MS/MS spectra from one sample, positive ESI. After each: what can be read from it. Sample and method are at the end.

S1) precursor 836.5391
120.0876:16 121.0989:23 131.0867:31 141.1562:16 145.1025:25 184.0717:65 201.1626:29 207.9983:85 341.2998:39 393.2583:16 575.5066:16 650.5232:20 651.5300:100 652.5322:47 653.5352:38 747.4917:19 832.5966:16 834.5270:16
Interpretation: PS 40:6, C46H78NO10P, [M+H]+; phosphatidylserine by its class-specific fragments. RT 13.9 min.
Peak assignments: 747.4917 C43H72O8P+ (loss of C3H7NO2) | 393.2583 C30H33+ | 207.9983 C5H7NO6P+ | 201.1626 C15H21+

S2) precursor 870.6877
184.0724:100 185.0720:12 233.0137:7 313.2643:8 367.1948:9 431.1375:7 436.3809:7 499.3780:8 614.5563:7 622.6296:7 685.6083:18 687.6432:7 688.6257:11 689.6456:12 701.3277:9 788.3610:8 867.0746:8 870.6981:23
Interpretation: Level 3: PC 42:2 | C50H96NO8P | [M+H]+. RT 11.8 min.
Peak assignments: 870.6981 C50H97NO8P+ precursor | 689.6456 C45H85O4+ | 685.6083 C45H81O4+ | 622.6296 C44H80N+ | 184.0724 C5H15NO4P+

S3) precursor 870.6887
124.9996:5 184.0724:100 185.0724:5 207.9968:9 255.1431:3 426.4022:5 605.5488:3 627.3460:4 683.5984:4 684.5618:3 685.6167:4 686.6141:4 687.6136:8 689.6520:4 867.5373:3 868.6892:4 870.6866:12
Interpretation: phosphatidylcholine; PC 42:2; C50H96NO8P; [M+H]+. RT 12.8 min.
Peak assignments: 870.6866 C50H97NO8P+ precursor | 686.6141 C41H85NO4P+ | 184.0724 C5H15NO4P+ | 124.9996 C2H6O4P+

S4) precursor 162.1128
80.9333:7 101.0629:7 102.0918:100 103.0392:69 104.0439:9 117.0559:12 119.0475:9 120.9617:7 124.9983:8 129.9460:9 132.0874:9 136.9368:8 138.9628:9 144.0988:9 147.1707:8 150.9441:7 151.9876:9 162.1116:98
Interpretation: Composition C7H16NO3+; not identified further. Confidence 0.95. RT 0.3 min.
Peak assignments: 162.1116 C7H16NO3+ precursor | 103.0392 C4H7O3+ (loss of C3H9N) | 102.0918 C5H12NO+ (loss of C2H4O2)

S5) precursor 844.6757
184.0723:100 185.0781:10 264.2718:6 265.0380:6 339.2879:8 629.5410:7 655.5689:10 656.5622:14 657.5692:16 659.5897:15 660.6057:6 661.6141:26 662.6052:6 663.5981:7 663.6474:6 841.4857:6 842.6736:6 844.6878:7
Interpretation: phosphatidylcholine; PC 40:1; C48H94NO8P; [M+H]+. Only the total of carbons and double bonds is known. RT 12.5 min.
Peak assignments: 663.6474 C47H83O+ | 662.6052 C42H80NO4+ | 661.6141 C43H81O4+ | 659.5897 C43H79O4+ | 339.2879 C21H39O3+ | 184.0723 C5H15NO4P+

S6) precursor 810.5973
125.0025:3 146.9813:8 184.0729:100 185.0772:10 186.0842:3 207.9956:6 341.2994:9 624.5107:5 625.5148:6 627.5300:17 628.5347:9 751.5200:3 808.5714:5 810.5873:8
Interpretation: C46H85NO8P+; most likely C46H84NO8P as [M+H]+. No structure assigned. Likely class: Glycerophospholipids. Confidence 0.93. RT 13.7 min.
Peak assignments: 624.5107 C37H71NO4P+ | 184.0729 C5H15NO4P+

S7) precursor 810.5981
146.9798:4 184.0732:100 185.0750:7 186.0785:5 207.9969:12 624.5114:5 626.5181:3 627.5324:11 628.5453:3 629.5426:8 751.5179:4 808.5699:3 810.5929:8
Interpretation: C46H85NO8P+; most likely C46H84NO8P as [M+H]+. No structure assigned. Likely class: Glycerophospholipids. Confidence 0.93. RT 13.0 min.
Peak assignments: 810.5929 C46H85NO8P+ precursor | 627.5324 C41H71O4+ | 624.5114 C37H71NO4P+ | 184.0732 C5H15NO4P+

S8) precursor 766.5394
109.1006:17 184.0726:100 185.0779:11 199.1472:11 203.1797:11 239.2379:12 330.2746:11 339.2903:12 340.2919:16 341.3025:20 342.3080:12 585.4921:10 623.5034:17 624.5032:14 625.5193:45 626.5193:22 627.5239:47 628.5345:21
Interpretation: Composition C43H77NO8P+; not identified further. Likely class: Glycerophospholipids. Confidence 0.94. RT 13.3 min.
Peak assignments: 625.5193 C41H69O4+ | 341.3025 C21H41O3+ | 339.2903 C21H39O3+ | 239.2379 C16H31O+ | 203.1797 C15H23+ | 199.1472 C15H19+ | 184.0726 C5H15NO4P+ | 109.1006 C8H13+

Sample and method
Organism or sample type: Homo sapiens
Instrument: maXis
Method: aqueous extract, maXis
Material: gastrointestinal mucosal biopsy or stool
Title: Human dataset
Keywords: Human, Gastrointestinal tract
